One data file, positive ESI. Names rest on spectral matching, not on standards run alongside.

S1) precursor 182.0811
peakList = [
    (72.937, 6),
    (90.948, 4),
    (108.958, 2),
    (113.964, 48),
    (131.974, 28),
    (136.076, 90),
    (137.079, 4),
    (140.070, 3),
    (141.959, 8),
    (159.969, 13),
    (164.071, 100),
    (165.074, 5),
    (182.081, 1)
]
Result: C9H12NO3+; most likely C9H11NO3 as [M+H]+. No structure assigned. Estimated probability 0.90. Observed at 2.8 min.
Peaks:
  182.081 = precursor
  164.071 = C9H10NO2+ (H2O lost)
  136.076 = C8H10NO+ (CH2O2 lost)

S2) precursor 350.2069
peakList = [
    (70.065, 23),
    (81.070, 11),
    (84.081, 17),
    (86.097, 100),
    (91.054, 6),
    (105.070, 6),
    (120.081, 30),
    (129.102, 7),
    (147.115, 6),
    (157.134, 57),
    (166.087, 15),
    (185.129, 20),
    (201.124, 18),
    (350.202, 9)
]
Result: C18H28N3O4+; most likely C18H27N3O4 as [M+H]+. No structure assigned. Estimated probability 0.97. Observed at 2.9 min.
Possible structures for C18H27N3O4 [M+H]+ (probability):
  8% Leu-Ala-Phe, CC(C)CC(N)C(=O)NC(C)C(=O)NC(Cc1ccccc1)C(=O)O
  4% Ala-Ile-Phe, CCC(C)C(NC(=O)C(C)N)C(=O)NC(Cc1ccccc1)C(=O)O
  88% not listed
Peaks:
  201.124 = C9H17N2O3+
  185.129 = C9H17N2O2+
  166.087 = C9H12NO2+
  157.134 = C8H17N2O+
  129.102 = C6H13N2O+
  120.081 = C8H10N+
  105.070 = C8H9+
  91.054 = C7H7+
  86.097 = C5H12N+
  84.081 = C5H10N+
  81.070 = C6H9+
  70.065 = C4H8N+

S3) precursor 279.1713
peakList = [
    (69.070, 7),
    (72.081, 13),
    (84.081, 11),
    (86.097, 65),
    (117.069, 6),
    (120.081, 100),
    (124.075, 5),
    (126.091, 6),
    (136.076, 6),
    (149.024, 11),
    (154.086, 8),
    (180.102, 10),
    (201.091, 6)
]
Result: Level 3: C15H22N2O3 | [M+H]+ | H-Leu-Phe-OH or isomer | CC(C)CC(N)C(=O)NC(Cc1ccccc1)C(=O)O. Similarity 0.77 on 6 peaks. Observed at 2.9 min.
Peaks:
  149.024 = C8H5O3+
  136.076 = C8H10NO+
  120.081 = C8H10N+
  86.097 = C5H12N+
  84.081 = C5H10N+
  72.081 = C4H10N+
  69.070 = C5H9+

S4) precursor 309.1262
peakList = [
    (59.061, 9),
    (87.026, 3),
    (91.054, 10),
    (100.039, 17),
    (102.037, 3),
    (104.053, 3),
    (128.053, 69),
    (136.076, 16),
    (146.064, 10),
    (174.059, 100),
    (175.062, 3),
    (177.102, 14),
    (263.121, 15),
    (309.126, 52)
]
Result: Ion formula C15H21N2O3S+; adduct and structure open. Estimated probability 1.00. Observed at 2.9 min.
Peaks:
  309.126 = precursor
  263.121 = C14H19N2OS+ (CH2O2 lost)
  177.102 = C10H13N2O+
  174.059 = C7H12NO2S+
  146.064 = C6H12NOS+
  136.076 = C8H10NO+
  128.053 = C6H10NS+
  100.039 = C4H6NO2+
  91.054 = C7H7+
  59.061 = C2H7N2+

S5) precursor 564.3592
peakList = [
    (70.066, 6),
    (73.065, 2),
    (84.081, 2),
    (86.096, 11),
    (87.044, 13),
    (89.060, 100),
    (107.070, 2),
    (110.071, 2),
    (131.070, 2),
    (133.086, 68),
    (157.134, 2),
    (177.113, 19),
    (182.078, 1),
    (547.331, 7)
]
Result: Ion formula C24H54NO13+; adduct and structure open. Class: Organooxygen compounds. Estimated probability 1.00. Observed at 3.0 min.
Peaks:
  547.331 = C24H51O13+ (NH3 lost)
  177.113 = C8H17O4+
  133.086 = C6H13O3+
  89.060 = C4H9O2+
  87.044 = C4H7O2+

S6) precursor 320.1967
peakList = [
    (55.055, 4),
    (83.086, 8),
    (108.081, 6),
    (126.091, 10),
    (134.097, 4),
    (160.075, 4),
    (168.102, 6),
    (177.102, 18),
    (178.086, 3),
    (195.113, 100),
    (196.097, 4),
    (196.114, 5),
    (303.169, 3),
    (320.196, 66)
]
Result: Tentative composition C17H26N3O3+. Another ion of the same compound would help confirm this. Estimated probability 0.54. Observed at 3.0 min.
Peaks:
  320.196 = precursor
  196.097 = C10H14NO3+
  195.113 = C10H15N2O2+
  177.102 = C10H13N2O+
  168.102 = C9H14NO2+
  134.097 = C9H12N+
  126.091 = C7H12NO+
  108.081 = C7H10N+
  83.086 = C6H11+

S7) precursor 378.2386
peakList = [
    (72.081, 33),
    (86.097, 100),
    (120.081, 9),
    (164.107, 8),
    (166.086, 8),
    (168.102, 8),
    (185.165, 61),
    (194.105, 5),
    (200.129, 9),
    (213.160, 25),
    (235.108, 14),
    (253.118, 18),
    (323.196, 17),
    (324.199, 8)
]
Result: C20H32N3O4+; most likely C20H31N3O4 as [M+H]+. No structure assigned. Class: Polypeptides. Estimated probability 0.96. Observed at 3.0 min.
Possible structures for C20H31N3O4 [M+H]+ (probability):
  44% Ile-Val-Phe, CCC(C)C(N)C(=O)NC(C(=O)NC(Cc1ccccc1)C(=O)O)C(C)C
  4% Leu-Val-Phe, CC(C)CC(N)C(=O)NC(C(=O)NC(Cc1ccccc1)C(=O)O)C(C)C
  3% Val-Ile-Phe, CCC(C)C(NC(=O)C(N)C(C)C)C(=O)NC(Cc1ccccc1)C(=O)O
  49% not listed
Peaks:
  323.196 = C17H27N2O4+ (C3H5N lost)
  253.118 = C12H17N2O4+
  235.108 = C12H15N2O3+
  213.160 = C11H21N2O2+
  200.129 = C10H18NO3+
  185.165 = C10H21N2O+
  168.102 = C9H14NO2+
  166.086 = C9H12NO2+
  164.107 = C10H14NO+
  120.081 = C8H10N+
  86.097 = C5H12N+
  72.081 = C4H10N+

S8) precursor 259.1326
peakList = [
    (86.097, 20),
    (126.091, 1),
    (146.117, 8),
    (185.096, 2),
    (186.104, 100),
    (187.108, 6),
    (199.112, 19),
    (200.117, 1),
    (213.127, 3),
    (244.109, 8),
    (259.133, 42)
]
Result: Formula only (level 4): ion C16H19O3+; adduct uncertain. Observed at 3.1 min.
Peaks:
  259.133 = precursor
  199.112 = C14H15O+ (C2H4O2 lost)
  186.104 = C13H14O+•

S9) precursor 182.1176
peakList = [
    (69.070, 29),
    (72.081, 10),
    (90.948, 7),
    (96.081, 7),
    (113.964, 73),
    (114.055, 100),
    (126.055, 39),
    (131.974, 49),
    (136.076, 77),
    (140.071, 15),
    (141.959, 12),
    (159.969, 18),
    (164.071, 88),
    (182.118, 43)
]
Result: Ion formula C10H16NO2+; adduct and structure open. Possibly formed in the source. Estimated probability 0.97. Observed at 3.2 min.
Peaks:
  182.118 = precursor
  140.071 = C7H10NO2+ (C3H6 lost)
  136.076 = C8H10NO+ (C2H6O lost)
  126.055 = C6H8NO2+ (C4H8 lost)
  114.055 = C5H8NO2+ (C5H8 lost)
  96.081 = C6H10N+ (C4H6O2 lost)
  72.081 = C4H10N+
  69.070 = C5H9+

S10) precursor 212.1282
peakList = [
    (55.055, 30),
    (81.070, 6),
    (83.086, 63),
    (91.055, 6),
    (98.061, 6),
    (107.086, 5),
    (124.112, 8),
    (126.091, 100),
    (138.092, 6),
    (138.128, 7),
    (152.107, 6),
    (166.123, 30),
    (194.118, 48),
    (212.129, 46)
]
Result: C11H18NO3+; most likely C11H17NO3 as [M+H]+. No structure assigned. Estimated probability 0.86. Observed at 3.2 min.
Peaks:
  212.129 = precursor
  194.118 = C11H16NO2+ (H2O lost)
  166.123 = C10H16NO+ (CH2O2 lost)
  152.107 = C9H14NO+ (C2H4O2 lost)
  138.128 = C9H16N+ (C2H2O3 lost)
  138.092 = C8H12NO+ (C3H6O2 lost)
  126.091 = C7H12NO+ (C4H6O2 lost)
  124.112 = C8H14N+ (C3H4O3 lost)
  107.086 = C8H11+
  98.061 = C5H8NO+
  91.055 = C7H7+
  83.086 = C6H11+
  81.070 = C6H9+
  55.055 = C4H7+

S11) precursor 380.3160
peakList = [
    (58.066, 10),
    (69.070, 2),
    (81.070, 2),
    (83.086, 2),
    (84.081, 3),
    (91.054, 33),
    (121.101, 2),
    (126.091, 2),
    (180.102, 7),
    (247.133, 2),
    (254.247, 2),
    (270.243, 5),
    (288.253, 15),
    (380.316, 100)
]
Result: Ion formula C23H42NO3+; adduct and structure open. Estimated probability 0.99. Observed at 3.3 min.
Peaks:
  380.316 = precursor
  288.253 = C16H34NO3+ (C7H8 lost)
  270.243 = C16H32NO2+
  254.247 = C16H32NO+
  180.102 = C10H14NO2+
  126.091 = C7H12NO+
  121.101 = C9H13+
  91.054 = C7H7+
  84.081 = C5H10N+
  83.086 = C6H11+
  81.070 = C6H9+
  69.070 = C5H9+
  58.066 = C3H8N+

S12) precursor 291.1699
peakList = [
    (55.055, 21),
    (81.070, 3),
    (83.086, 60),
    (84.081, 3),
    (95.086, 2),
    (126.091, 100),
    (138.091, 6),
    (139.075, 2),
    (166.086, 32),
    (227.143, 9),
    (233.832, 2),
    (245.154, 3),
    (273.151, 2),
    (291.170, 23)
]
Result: Tentative composition C16H23N2O3+. Estimated probability 0.68. Observed at 3.3 min.
Peaks:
  291.170 = precursor
  166.086 = C9H12NO2+
  138.091 = C8H12NO+
  126.091 = C7H12NO+
  83.086 = C6H11+
  55.055 = C4H7+

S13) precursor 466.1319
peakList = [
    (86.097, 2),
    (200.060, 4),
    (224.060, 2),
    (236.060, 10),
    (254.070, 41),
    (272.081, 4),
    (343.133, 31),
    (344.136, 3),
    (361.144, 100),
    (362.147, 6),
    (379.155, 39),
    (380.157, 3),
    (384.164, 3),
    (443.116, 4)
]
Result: No annotation. Observed at 3.3 min.

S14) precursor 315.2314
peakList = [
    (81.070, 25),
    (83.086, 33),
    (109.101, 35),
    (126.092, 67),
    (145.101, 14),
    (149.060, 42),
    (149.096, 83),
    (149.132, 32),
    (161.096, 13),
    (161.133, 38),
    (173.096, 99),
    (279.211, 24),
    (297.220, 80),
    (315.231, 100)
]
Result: Ion formula C21H31O2+; adduct and structure open. Estimated probability 1.00. Observed at 3.3 min.
Peaks:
  315.231 = precursor
  297.220 = C21H29O+ (H2O lost)
  279.211 = C21H27+ (2 H2O lost)
  173.096 = C12H13O+
  161.133 = C12H17+
  161.096 = C11H13O+
  149.132 = C11H17+
  149.096 = C10H13O+
  149.060 = C9H9O2+
  145.101 = C11H13+
  109.101 = C8H13+
  83.086 = C6H11+
  81.070 = C6H9+

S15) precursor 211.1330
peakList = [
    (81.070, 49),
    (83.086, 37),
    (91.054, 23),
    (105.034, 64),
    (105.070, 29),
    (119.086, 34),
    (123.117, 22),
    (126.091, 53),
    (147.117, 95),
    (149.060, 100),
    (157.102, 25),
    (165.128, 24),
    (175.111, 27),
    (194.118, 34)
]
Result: Ion formula C12H19O3+; adduct and structure open. Estimated probability 1.00. Observed at 3.4 min.
Peaks:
  175.111 = C12H15O+ (2 H2O lost)
  165.128 = C11H17O+ (CH2O2 lost)
  157.102 = C12H13+ (3 H2O lost)
  149.060 = C9H9O2+ (C3H10O lost)
  147.117 = C11H15+ (CH2O2 + H2O lost)
  123.117 = C9H15+ (C3H4O3 lost)
  119.086 = C9H11+ (C3H8O3 lost)
  105.070 = C8H9+
  105.034 = C7H5O+
  91.054 = C7H7+
  83.086 = C6H11+
  81.070 = C6H9+

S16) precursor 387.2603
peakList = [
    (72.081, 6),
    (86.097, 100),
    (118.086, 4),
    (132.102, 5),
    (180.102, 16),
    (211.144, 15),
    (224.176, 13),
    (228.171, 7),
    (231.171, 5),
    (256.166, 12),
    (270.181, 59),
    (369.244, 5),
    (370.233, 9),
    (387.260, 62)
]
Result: C18H35N4O5+; most likely C18H34N4O5 as [M+H]+. No structure assigned. Estimated probability 0.99. Observed at 3.4 min.
Peaks:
  387.260 = precursor
  370.233 = C18H32N3O5+ (NH3 lost)
  270.181 = C13H24N3O3+
  256.166 = C12H22N3O3+
  231.171 = C11H23N2O3+
  228.171 = C11H22N3O2+
  224.176 = C12H22N3O+
  211.144 = C11H19N2O2+
  180.102 = C10H14NO2+
  132.102 = C6H14NO2+
  86.097 = C5H12N+
  72.081 = C4H10N+

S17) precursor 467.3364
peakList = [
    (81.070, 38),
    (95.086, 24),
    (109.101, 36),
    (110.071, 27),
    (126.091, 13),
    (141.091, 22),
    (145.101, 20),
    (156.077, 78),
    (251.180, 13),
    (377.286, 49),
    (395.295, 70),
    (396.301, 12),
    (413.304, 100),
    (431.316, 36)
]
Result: C27H47O6+; most likely C27H46O6 as [M+H]+. No structure assigned. Estimated probability 0.91. Observed at 3.4 min.
Peaks:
  431.316 = C27H43O4+ (2 H2O lost)
  413.304 = C27H41O3+ (3 H2O lost)
  396.301 = C27H40O2+•
  395.295 = C27H39O2+ (H8O4 lost)
  251.180 = C19H23+
  145.101 = C11H13+
  141.091 = C8H13O2+
  109.101 = C8H13+
  95.086 = C7H11+
  81.070 = C6H9+

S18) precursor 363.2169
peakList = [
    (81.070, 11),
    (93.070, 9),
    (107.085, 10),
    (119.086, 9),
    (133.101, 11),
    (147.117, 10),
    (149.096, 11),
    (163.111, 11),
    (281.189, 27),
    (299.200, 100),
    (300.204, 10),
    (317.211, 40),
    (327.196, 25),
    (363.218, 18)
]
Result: C21H31O5+; most likely C21H30O5 as [M+H]+. No structure assigned. Estimated probability 0.77. Observed at 3.5 min.
Peaks:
  363.218 = precursor
  327.196 = C21H27O3+ (2 H2O lost)
  317.211 = C20H29O3+ (CH2O2 lost)
  299.200 = C20H27O2+ (CH2O2 + H2O lost)
  163.111 = C11H15O+
  149.096 = C10H13O+
  147.117 = C11H15+
  133.101 = C10H13+
  119.086 = C9H11+
  107.085 = C8H11+
  93.070 = C7H9+
  81.070 = C6H9+

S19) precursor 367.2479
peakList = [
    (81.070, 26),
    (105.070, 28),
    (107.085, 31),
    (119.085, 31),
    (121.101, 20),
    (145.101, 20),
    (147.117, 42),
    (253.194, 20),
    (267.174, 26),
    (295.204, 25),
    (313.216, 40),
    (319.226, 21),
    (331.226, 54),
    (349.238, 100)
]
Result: C21H35O5+; most likely C21H34O5 as [M+H]+. No structure assigned. Estimated probability 0.93. Observed at 3.5 min.
Possible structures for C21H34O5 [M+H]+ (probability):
  19% Cortolone, CC12CCC(O)CC1CCC1C2C(=O)CC2(C)C1CCC2(O)C(O)CO
  3% CC12CC(=O)C3C(CCC4C(O)C(O)CCC43C)C1CCC2C(O)CO (in silico)
  78% not listed
Peaks:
  349.238 = C21H33O4+ (H2O lost)
  331.226 = C21H31O3+ (2 H2O lost)
  319.226 = C20H31O3+ (CH4O2 lost)
  313.216 = C21H29O2+ (3 H2O lost)
  267.174 = C19H23O+
  253.194 = C19H25+
  147.117 = C11H15+
  145.101 = C11H13+
  121.101 = C9H13+
  119.085 = C9H11+
  107.085 = C8H11+
  105.070 = C8H9+
  81.070 = C6H9+

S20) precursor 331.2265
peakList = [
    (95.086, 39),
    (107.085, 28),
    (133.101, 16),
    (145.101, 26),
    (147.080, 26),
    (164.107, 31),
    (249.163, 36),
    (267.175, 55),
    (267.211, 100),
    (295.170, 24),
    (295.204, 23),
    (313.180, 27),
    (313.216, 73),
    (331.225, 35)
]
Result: Ion formula C21H31O3+; adduct and structure open. Estimated probability 1.00. Observed at 3.5 min.
Peaks:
  331.225 = precursor
  313.216 = C21H29O2+ (H2O lost)
  267.211 = C20H27+ (CH2O2 + H2O lost)
  267.175 = C19H23O+ (C2H8O2 lost)
  249.163 = C19H21+ (C2H10O3 lost)
  147.080 = C10H11O+
  145.101 = C11H13+
  133.101 = C10H13+
  107.085 = C8H11+
  95.086 = C7H11+

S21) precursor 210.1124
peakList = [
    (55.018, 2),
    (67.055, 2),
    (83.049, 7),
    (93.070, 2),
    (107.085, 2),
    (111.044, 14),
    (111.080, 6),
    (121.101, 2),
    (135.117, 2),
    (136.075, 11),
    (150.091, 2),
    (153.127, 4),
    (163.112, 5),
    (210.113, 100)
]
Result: Ion formula C11H16NO3+; adduct and structure open. Estimated probability 1.00. Observed at 3.5 min.
Peaks:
  210.113 = precursor
  150.091 = C9H12NO+ (C2H4O2 lost)
  136.075 = C8H10NO+ (C3H6O2 lost)
  135.117 = C10H15+ (CHNO3 lost)
  121.101 = C9H13+ (C2H3NO3 lost)
  111.080 = C7H11O+ (C4H5NO2 lost)
  111.044 = C6H7O2+ (C5H9NO lost)
  107.085 = C8H11+
  93.070 = C7H9+
  83.049 = C5H7O+
  67.055 = C5H7+
  55.018 = C3H3O+

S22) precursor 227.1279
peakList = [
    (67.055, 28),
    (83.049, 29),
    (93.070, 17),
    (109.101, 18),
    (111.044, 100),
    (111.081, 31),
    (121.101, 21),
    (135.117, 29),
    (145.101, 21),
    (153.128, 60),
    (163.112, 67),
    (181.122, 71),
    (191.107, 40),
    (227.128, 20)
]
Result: C12H19O4+; most likely C12H18O4 as [M+H]+. No structure assigned. Estimated probability 0.83. Observed at 3.5 min.
Peaks:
  227.128 = precursor
  191.107 = C12H15O2+ (2 H2O lost)
  181.122 = C11H17O2+ (CH2O2 lost)
  163.112 = C11H15O+ (CH2O2 + H2O lost)
  153.128 = C10H17O+ (C2H2O3 lost)
  145.101 = C11H13+ (CH6O4 lost)
  135.117 = C10H15+ (C2H4O4 lost)
  121.101 = C9H13+
  111.081 = C7H11O+
  111.044 = C6H7O2+
  109.101 = C8H13+
  93.070 = C7H9+
  83.049 = C5H7O+
  67.055 = C5H7+

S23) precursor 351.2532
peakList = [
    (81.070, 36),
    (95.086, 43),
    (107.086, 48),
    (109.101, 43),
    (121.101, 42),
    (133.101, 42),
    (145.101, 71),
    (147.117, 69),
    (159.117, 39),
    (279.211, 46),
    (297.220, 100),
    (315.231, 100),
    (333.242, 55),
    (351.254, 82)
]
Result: C21H35O4+; most likely C21H34O4 as [M+H]+. No structure assigned. Estimated probability 0.95. Observed at 3.5 min.
Possible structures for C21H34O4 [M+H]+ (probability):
  30% 3alpha,20alpha,21-Trihydroxy-5beta-pregnane-11-one, CC12CC(=O)C3C(CCC4CC(O)CCC43C)C1CCC2C(O)CO
  7% Pregnanetriolone, CC(O)C1(O)CCC2C3CCC4CC(O)CCC4(C)C3C(=O)CC21C
  63% not listed
Peaks:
  351.254 = precursor
  333.242 = C21H33O3+ (H2O lost)
  315.231 = C21H31O2+ (2 H2O lost)
  279.211 = C21H27+ (H8O4 lost)
  159.117 = C12H15+
  147.117 = C11H15+
  145.101 = C11H13+
  133.101 = C10H13+
  121.101 = C9H13+
  109.101 = C8H13+
  107.086 = C8H11+
  95.086 = C7H11+
  81.070 = C6H9+

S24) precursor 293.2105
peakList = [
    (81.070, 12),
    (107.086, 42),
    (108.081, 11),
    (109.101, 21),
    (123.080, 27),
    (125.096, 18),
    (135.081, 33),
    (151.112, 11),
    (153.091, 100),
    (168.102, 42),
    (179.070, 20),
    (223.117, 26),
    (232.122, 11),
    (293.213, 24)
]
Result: Ion formula C18H29O3+; adduct and structure open. Estimated probability 0.99. Observed at 3.5 min.
Peaks:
  293.213 = precursor
  179.070 = C10H11O3+
  153.091 = C9H13O2+
  151.112 = C10H15O+
  135.081 = C9H11O+
  125.096 = C8H13O+
  123.080 = C8H11O+
  109.101 = C8H13+
  107.086 = C8H11+
  81.070 = C6H9+

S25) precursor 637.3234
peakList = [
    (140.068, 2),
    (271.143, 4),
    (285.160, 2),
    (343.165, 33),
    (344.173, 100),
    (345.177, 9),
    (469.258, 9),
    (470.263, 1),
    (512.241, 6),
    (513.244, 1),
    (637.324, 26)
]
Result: Unassigned. Observed at 3.6 min.

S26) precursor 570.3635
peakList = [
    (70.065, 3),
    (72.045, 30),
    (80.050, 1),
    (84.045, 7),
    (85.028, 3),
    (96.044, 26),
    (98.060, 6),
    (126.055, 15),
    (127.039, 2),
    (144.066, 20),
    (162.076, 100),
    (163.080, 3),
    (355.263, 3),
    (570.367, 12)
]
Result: Ion formula C30H52NO9+; adduct and structure open. Class: Steroids and steroid derivatives. Estimated probability 0.96. Observed at 3.6 min.
Peaks:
  570.367 = precursor
  162.076 = C6H12NO4+
  144.066 = C6H10NO3+
  126.055 = C6H8NO2+
  98.060 = C5H8NO+
  96.044 = C5H6NO+
  84.045 = C4H6NO+
  72.045 = C3H6NO+

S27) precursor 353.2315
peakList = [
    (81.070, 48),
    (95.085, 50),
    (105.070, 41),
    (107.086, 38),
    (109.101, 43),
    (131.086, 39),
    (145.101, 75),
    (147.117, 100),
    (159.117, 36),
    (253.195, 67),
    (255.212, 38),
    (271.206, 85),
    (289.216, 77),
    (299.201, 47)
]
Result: C20H33O5+; most likely C20H32O5 as [M+H]+. No structure assigned. Estimated probability 0.96. Observed at 3.6 min.
Peaks:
  299.201 = C20H27O2+ (3 H2O lost)
  289.216 = C19H29O2+ (CH2O2 + H2O lost)
  271.206 = C19H27O+ (CH6O4 lost)
  255.212 = C19H27+ (CH6O5 lost)
  253.195 = C19H25+
  159.117 = C12H15+
  147.117 = C11H15+
  145.101 = C11H13+
  131.086 = C10H11+
  109.101 = C8H13+
  107.086 = C8H11+
  105.070 = C8H9+
  95.085 = C7H11+
  81.070 = C6H9+

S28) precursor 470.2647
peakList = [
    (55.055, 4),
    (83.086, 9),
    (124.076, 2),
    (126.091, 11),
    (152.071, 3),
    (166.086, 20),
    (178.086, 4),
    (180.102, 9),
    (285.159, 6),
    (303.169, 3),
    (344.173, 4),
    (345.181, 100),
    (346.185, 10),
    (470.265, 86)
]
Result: Ion formula C26H36N3O5+; adduct and structure open. Possibly formed in the source. Estimated probability 0.91. Observed at 3.7 min.
Peaks:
  470.265 = precursor
  345.181 = C19H25N2O4+
  285.159 = C17H21N2O2+
  180.102 = C10H14NO2+
  178.086 = C10H12NO2+
  166.086 = C9H12NO2+
  126.091 = C7H12NO+
  83.086 = C6H11+
  55.055 = C4H7+

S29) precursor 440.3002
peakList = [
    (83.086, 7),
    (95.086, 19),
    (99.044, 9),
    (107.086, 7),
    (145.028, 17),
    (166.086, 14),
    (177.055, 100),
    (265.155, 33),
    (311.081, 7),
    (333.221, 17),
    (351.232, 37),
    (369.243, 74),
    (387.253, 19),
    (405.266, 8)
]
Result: C24H42NO6+; most likely C24H38O6 as [M+NH4]+. No structure assigned. Estimated probability 0.93. Observed at 3.7 min.
Peaks:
  387.253 = C24H35O4+ (2 H2O + NH3 lost)
  369.243 = C24H33O3+ (H9NO3 lost)
  351.232 = C24H31O2+ (H11NO4 lost)
  177.055 = C10H9O3+
  166.086 = C9H12NO2+
  145.028 = C9H5O2+
  107.086 = C8H11+
  99.044 = C5H7O2+
  95.086 = C7H11+
  83.086 = C6H11+

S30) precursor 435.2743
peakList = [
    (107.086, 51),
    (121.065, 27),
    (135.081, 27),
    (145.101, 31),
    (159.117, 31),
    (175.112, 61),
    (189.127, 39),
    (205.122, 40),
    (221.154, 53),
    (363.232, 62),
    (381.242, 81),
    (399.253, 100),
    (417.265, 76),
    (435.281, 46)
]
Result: Ion formula C25H39O6+; adduct and structure open. Estimated probability 0.99. Observed at 3.8 min.
Peaks:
  417.265 = C25H37O5+ (H2O lost)
  399.253 = C25H35O4+ (2 H2O lost)
  381.242 = C25H33O3+ (3 H2O lost)
  363.232 = C25H31O2+ (H8O4 lost)
  221.154 = C14H21O2+
  205.122 = C13H17O2+
  189.127 = C13H17O+
  175.112 = C12H15O+
  159.117 = C12H15+
  145.101 = C11H13+
  135.081 = C9H11O+
  121.065 = C8H9O+
  107.086 = C8H11+

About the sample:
Species: Rattus norvegicus
MS platform: maXis
Preparation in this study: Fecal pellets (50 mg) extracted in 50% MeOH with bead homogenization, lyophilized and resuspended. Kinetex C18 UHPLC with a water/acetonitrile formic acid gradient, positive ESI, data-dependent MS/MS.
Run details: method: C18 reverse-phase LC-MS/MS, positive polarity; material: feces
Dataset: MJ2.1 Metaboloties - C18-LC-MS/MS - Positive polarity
